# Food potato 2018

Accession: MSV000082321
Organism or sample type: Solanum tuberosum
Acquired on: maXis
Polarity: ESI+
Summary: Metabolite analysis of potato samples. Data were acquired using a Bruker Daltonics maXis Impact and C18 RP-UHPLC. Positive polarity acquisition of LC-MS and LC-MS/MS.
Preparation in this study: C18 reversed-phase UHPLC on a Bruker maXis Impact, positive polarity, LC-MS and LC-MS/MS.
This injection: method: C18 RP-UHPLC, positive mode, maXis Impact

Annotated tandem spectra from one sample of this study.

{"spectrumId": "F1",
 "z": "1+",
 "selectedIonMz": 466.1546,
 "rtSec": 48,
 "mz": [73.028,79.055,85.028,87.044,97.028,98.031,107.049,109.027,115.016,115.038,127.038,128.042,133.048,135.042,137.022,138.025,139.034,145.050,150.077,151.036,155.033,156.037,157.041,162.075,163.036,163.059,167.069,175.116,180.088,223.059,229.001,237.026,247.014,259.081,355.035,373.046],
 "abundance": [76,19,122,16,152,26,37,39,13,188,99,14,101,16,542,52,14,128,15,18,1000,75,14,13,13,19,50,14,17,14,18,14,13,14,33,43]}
Likely formula C18H24O13 ([M+NH4]+, ion C18H28NO13+).
Peak assignments: 167.069 C9H11O3+ | 155.033 C7H7O4+ | 145.050 C6H9O4+ | 137.022 C7H5O3+ | 133.048 C5H9O4+ | 127.038 C6H7O3+ | 115.038 C5H7O3+ | 97.028 C5H5O2+ | 85.028 C4H5O2+ | 73.028 C3H5O2+

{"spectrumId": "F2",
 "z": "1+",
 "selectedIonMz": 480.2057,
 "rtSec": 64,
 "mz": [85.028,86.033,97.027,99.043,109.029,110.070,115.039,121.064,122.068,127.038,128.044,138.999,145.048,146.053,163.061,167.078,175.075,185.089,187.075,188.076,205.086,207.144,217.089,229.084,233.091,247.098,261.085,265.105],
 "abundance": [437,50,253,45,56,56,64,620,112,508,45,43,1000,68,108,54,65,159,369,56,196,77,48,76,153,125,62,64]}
Likely formula C20H30O12 ([M+NH4]+, ion C20H34NO12+).
Peak assignments: 229.084 C14H13O3+ | 187.075 C12H11O2+ | 175.075 C11H11O2+ | 145.048 C6H9O4+ | 127.038 C6H7O3+ | 121.064 C8H9O+ | 115.039 C5H7O3+ | 109.029 C6H5O2+ | 99.043 C5H7O2+ | 97.027 C5H5O2+ | 85.028 C4H5O2+

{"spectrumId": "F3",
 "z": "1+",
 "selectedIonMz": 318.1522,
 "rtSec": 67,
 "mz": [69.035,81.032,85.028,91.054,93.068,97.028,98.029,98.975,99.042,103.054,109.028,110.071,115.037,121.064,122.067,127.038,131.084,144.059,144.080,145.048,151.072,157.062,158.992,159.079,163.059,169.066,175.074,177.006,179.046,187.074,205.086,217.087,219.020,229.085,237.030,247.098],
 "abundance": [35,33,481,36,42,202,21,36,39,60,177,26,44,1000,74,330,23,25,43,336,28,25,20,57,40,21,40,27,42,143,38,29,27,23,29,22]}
Salidroside, C14H20O7, [M+NH4]+, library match (level 2). SMILES OCC1OC(OCCc2ccc(O)cc2)C(O)C(O)C1O Alternative with the same formula: 2-[4-(2-hydroxyethyl)phenoxy]-6-(hydroxymethyl)oxane-3,4,5-triol (OCCc1ccc(OC2OC(CO)C(O)C(O)C2O)cc1).
Peak assignments: 229.085 C14H13O3+ (H11NO4 lost) | 205.086 C12H13O3+ | 187.074 C12H11O2+ | 175.074 C11H11O2+ | 163.059 C6H11O5+ | 159.079 C11H11O+ | 157.062 C11H9O+ | 151.072 C9H11O2+ | 145.048 C6H9O4+ | 127.038 C6H7O3+ | 121.064 C8H9O+ | 115.037 C5H7O3+ | 109.028 C6H5O2+ | 99.042 C5H7O2+ | 97.028 C5H5O2+ | 85.028 C4H5O2+ | 81.032 C5H5O+

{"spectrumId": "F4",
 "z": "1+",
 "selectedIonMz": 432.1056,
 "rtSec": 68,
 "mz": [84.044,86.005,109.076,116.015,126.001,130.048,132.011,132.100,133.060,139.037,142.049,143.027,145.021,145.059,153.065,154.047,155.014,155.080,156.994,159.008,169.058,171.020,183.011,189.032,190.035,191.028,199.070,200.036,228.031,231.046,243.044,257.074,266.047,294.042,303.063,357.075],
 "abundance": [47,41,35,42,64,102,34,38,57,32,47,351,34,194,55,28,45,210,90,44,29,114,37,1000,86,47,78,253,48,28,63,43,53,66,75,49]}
Likely formula C16H21N3O9S ([M+H]+, ion C16H22N3O9S+).
Peak assignments: 357.075 C14H17N2O7S+ (C2H5NO2 lost) | 303.063 C11H15N2O6S+ | 294.042 C13H12NO5S+ | 199.070 C8H11N2O4+ | 191.028 C5H7N2O6+ | 156.994 C6H5O3S+ | 155.080 C7H11N2O2+ | 155.014 C7H7O2S+ | 153.065 C7H9N2O2+ | 145.059 C5H9N2O3+ | 143.027 C5H7N2OS+ | 142.049 C6H8NO3+ | 133.060 C4H9N2O3+ | 130.048 C5H8NO3+ | 116.015 C4H6NOS+ | 86.005 C3H4NS+ | 84.044 C4H6NO+

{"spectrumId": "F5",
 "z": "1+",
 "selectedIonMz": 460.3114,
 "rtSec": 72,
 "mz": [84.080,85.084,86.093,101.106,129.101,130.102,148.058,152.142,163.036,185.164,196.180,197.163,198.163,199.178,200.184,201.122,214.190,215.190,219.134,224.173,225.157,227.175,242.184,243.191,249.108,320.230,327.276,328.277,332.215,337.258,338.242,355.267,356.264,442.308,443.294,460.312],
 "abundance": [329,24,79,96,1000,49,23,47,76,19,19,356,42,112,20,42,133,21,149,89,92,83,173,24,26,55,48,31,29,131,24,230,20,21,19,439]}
Likely formula C21H41N5O6 ([M+H]+, ion C21H42N5O6+).
Peak assignments: 460.312 C21H42N5O6+ (precursor) | 355.267 C18H35N4O3+ | 320.230 C18H30N3O2+ | 242.184 C12H24N3O2+ | 225.157 C12H21N2O2+ | 224.173 C12H22N3O+ | 214.190 C11H24N3O+ | 201.122 C9H17N2O3+ | 199.178 C11H23N2O+ | 197.163 C11H21N2O+ | 163.036 C9H7O3+ | 152.142 C10H18N+ | 101.106 C5H13N2+ | 84.080 C5H10N+

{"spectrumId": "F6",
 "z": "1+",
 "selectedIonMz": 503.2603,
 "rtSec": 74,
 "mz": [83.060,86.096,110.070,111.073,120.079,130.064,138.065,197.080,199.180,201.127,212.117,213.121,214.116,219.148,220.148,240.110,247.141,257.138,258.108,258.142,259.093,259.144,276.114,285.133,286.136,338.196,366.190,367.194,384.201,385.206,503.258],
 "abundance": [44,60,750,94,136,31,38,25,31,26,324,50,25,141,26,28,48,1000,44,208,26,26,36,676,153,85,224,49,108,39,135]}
Likely formula C24H34N6O6 ([M+H]+, ion C24H35N6O6+). Likely class: Polypeptides.
Ranked candidates for C24H34N6O6 [M+H]+: CC(C)C(NC(=O)C(Cc1ccccc1)NC(=O)C(N)Cc1cnc[nH]1)C(=O)NC(C(=O)O)C(C)O (in silico), p=15% | something else, p=85%
Peak assignments: 503.258 C24H35N6O6+ (precursor) | 384.201 C20H26N5O3+ | 247.141 C14H19N2O2+ | 219.148 C13H19N2O+ | 212.117 C13H14N3+ | 110.070 C5H8N3+ | 86.096 C5H12N+ | 83.060 C4H7N2+

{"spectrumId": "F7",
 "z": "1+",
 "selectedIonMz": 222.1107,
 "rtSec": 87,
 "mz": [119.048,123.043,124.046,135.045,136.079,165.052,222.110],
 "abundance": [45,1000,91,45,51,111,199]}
The ion is C12H16NO3+. May be an in-source fragment.
Peak assignments: 222.110 C12H16NO3+ (precursor) | 165.052 C9H9O3+ (C3H7N lost) | 123.043 C7H7O2+ (C5H9NO lost) | 119.048 C8H7O+

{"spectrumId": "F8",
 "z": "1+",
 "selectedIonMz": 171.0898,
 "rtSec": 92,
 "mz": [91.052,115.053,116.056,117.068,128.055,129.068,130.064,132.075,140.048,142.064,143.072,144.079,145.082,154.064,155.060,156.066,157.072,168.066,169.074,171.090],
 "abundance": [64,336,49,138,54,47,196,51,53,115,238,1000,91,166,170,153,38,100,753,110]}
Likely formula C11H10N2 ([M+H]+, ion C11H11N2+).
Ranked candidates for C11H10N2 [M+H]+: 2,5-dihydro-1H-pyrido[4,3-b]indole, C1=Cc2[nH]c3ccccc3c2CN1, p=6% | 3,9-dihydro-2H-pyrido[3,4-b]indole, C1=c2[nH]c3ccccc3c2=CCN1, p=5% | something else, p=89%
Peak assignments: 171.090 C11H11N2+ (precursor) | 155.060 C10H7N2+ (CH4 lost) | 154.064 C11H8N+ (NH3 lost) | 144.079 C10H10N+ (HCN lost) | 142.064 C10H8N+ (CH3N lost) | 140.048 C10H6N+ (CH5N lost) | 130.064 C9H8N+ (C2H3N lost) | 129.068 C10H9+ (CH2N2 lost) | 117.068 C9H9+ (C2H2N2 lost) | 115.053 C9H7+ (C2H4N2 lost) | 91.052 C7H7+ (C4H4N2 lost)

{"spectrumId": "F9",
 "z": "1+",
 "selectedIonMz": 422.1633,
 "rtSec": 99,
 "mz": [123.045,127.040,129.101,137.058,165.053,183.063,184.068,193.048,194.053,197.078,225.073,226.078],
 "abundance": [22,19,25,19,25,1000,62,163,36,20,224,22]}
Likely formula C17H24O11 ([M+NH4]+, ion C17H28NO11+).
Peak assignments: 225.073 C11H13O5+ | 193.048 C10H9O4+ | 183.063 C9H11O4+

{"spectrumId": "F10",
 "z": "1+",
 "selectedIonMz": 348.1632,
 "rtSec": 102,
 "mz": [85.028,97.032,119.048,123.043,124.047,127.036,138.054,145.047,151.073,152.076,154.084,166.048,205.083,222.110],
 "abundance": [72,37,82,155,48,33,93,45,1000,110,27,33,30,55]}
Likely formula C15H22O8 ([M+NH4]+, ion C15H26NO8+).
Peak assignments: 222.110 C12H16NO3+ | 151.073 C9H11O2+ | 145.047 C6H9O4+ | 123.043 C7H7O2+ | 119.048 C8H7O+ | 85.028 C4H5O2+

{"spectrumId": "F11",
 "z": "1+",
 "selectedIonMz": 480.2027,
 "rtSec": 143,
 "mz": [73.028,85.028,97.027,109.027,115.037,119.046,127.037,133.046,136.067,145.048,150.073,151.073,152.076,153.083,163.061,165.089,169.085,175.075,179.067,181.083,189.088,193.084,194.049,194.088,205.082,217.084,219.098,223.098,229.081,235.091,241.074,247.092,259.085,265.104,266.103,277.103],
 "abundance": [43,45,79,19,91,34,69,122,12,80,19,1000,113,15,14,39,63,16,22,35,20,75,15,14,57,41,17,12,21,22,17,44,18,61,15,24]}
Likely formula C20H30O12 ([M+NH4]+, ion C20H34NO12+).
Ranked candidates for C20H30O12 [M+NH4]+: COc1ccc(CCOC2OC(COC3OCC(O)C(O)C3O)C(O)C(O)C2O)cc1O (in silico), p=4% | COc1cc(CCOC2OC(COC3OCC(O)C(O)C3O)C(O)C(O)C2O)ccc1O (in silico), p=4% | COc1cc(CCO)ccc1OC1OC(COC2OCC(O)C(O)C2O)C(O)C(O)C1O (in silico), p=3% | something else, p=89%
Peak assignments: 247.092 C14H15O4+ | 217.084 C13H13O3+ | 205.082 C12H13O3+ | 193.084 C11H13O3+ | 169.085 C9H13O3+ | 151.073 C9H11O2+ | 145.048 C6H9O4+ | 127.037 C6H7O3+ | 115.037 C5H7O3+ | 97.027 C5H5O2+ | 85.028 C4H5O2+ | 73.028 C3H5O2+

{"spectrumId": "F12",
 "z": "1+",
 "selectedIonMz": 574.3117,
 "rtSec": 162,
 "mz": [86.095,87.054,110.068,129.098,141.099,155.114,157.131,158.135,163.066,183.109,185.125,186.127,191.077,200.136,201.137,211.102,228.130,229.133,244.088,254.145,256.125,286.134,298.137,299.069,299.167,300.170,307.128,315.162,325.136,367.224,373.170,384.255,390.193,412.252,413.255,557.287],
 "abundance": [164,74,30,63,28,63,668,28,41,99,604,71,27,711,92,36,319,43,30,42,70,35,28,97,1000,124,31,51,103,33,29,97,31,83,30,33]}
Likely formula C24H43N7O9 ([M+H]+, ion C24H44N7O9+).
Peak assignments: 325.136 C15H21N2O6+ | 254.145 C7H20N5O5+ | 87.054 C3H7N2O+ | 86.095 C5H12N+

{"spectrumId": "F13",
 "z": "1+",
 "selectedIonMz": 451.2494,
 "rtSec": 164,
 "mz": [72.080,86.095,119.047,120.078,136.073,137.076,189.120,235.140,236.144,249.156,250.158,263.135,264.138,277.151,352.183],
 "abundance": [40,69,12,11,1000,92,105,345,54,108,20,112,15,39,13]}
Likely formula C22H34N4O6 ([M+H]+, ion C22H35N4O6+).
Peak assignments: 249.156 C14H21N2O2+ | 235.140 C13H19N2O2+ | 189.120 C8H17N2O3+ | 86.095 C5H12N+

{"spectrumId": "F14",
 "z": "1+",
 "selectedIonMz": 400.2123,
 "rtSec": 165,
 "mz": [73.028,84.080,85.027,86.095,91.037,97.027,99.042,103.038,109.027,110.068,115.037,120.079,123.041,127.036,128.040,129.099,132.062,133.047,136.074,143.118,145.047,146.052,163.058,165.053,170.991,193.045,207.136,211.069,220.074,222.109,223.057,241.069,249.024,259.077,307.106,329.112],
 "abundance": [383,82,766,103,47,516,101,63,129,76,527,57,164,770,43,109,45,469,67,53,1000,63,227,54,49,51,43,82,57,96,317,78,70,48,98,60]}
Likely formula C16H30O10 ([M+NH4]+, ion C16H34NO10+).
Ranked candidates for C16H30O10 [M+NH4]+: CCCCCOC1OC(COC2OCC(O)C(O)C2O)C(O)C(O)C1O (in silico), p=8% | CC(C)CCOC1OC(COC2OCC(O)C(O)C2O)C(O)C(O)C1O, p=4% | something else, p=88%
Peak assignments: 207.136 C13H19O2+ | 165.053 C9H9O3+ | 163.058 C6H11O5+ | 145.047 C6H9O4+ | 133.047 C5H9O4+ | 127.036 C6H7O3+ | 115.037 C5H7O3+ | 109.027 C6H5O2+ | 103.038 C4H7O3+ | 99.042 C5H7O2+ | 97.027 C5H5O2+ | 91.037 C3H7O3+ | 85.027 C4H5O2+ | 73.028 C3H5O2+

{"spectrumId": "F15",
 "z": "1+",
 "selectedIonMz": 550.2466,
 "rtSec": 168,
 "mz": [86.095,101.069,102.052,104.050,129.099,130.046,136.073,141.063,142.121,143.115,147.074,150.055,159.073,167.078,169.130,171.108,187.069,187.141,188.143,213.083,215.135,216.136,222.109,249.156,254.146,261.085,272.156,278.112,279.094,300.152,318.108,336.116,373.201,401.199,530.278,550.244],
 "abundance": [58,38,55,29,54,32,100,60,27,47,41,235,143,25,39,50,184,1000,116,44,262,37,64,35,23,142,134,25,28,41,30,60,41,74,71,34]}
Likely formula C22H39N5O9S ([M+H]+, ion C22H40N5O9S+).
Peak assignments: 550.244 C22H40N5O9S+ (precursor) | 222.109 C12H16NO3+ | 187.069 C7H11N2O4+ | 86.095 C5H12N+

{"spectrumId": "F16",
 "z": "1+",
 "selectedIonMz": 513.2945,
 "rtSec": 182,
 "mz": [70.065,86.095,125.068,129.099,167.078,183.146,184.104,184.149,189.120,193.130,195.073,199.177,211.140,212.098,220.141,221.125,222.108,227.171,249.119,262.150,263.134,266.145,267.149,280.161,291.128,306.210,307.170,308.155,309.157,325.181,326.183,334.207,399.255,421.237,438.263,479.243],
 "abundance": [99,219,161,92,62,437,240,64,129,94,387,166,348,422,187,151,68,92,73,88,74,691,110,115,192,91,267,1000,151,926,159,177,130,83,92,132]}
Likely formula C23H40N6O7 ([M+H]+, ion C23H41N6O7+).
Peak assignments: 438.263 C21H36N5O5+ (C2H5NO2 lost) | 306.210 C12H28N5O4+ | 291.128 C10H19N4O6+ | 211.140 C6H19N4O4+ | 86.095 C5H12N+ | 70.065 C4H8N+

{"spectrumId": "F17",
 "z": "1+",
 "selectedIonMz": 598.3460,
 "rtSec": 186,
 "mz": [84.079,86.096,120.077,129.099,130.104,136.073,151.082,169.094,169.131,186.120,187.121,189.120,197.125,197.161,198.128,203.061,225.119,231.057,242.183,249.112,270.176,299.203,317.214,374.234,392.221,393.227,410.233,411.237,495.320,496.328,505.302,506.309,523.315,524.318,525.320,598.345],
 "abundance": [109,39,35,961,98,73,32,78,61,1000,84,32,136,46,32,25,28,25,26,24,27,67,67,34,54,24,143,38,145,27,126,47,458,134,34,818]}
Likely formula C27H47N7O8 ([M+H]+, ion C27H48N7O8+). Likely class: Polypeptides.
Peak assignments: 598.345 C27H48N7O8+ (precursor) | 523.315 C25H43N6O6+ (C2H5NO2 lost) | 506.309 C22H44N5O8+ (C5H4N2 lost) | 505.302 C26H41N4O6+ (CH7N3O2 lost) | 317.214 C14H29N4O4+ | 169.131 C9H17N2O+ | 84.079 C5H10N+

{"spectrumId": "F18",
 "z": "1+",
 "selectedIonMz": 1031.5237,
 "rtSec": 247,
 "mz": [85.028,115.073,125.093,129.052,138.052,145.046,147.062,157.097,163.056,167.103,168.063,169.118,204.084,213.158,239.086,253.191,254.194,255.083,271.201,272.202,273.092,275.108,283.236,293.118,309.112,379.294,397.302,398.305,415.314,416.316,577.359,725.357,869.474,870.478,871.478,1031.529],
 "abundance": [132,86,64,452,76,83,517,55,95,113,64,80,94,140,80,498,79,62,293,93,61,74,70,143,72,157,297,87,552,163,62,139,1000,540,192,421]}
The ion is C51H83O21+. Likely class: Steroids and steroid derivatives.
Peak assignments: 1031.529 C51H83O21+ (precursor) | 869.474 C45H73O16+ | 725.357 C33H57O17+ | 415.314 C27H43O3+ | 397.302 C27H41O2+ | 379.294 C27H39O+ | 293.118 C12H21O8+ | 275.108 C12H19O7+ | 273.092 C12H17O7+ | 271.201 C19H27O+ | 255.083 C12H15O6+ | 253.191 C19H25+ | 129.052 C6H9O3+ | 85.028 C4H5O2+
